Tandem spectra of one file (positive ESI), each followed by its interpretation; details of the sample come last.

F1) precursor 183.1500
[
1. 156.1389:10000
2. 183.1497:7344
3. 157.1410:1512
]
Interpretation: Ion C10H19N2O+, likely [M+H]+ of C10H18N2O; structure open. Estimated probability 0.97. It comes off at 204 s.
Peak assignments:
- 183.1497 precursor
- 156.1389 C9H18NO+ loss of HCN

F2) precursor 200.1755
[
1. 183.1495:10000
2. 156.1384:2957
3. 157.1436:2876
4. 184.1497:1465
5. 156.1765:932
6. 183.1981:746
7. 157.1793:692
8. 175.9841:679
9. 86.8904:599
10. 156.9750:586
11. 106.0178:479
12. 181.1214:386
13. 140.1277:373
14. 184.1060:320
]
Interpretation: Composition C10H22N3O+; not identified further. This ion alone may not settle the call. Estimated probability 0.98. It comes off at 204 s.
Peak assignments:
- 183.1495 C10H19N2O+ loss of NH3
- 156.1384 C9H18NO+ loss of CH4N2

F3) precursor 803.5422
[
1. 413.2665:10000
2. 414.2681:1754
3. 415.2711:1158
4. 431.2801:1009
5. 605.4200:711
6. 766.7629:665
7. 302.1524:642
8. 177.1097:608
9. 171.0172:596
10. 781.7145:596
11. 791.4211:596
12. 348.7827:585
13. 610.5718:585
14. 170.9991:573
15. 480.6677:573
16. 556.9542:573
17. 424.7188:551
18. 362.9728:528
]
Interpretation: Composition C48H76NaO8+; not identified further. Class: Steroids and steroid derivatives. Estimated probability 0.96. It comes off at 523 s.
Peak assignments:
- 415.2711 C22H39O7+

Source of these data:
MS platform: maXis
Run details: method: C18 positive ESI, maXis Q-TOF; run type: blank
Project: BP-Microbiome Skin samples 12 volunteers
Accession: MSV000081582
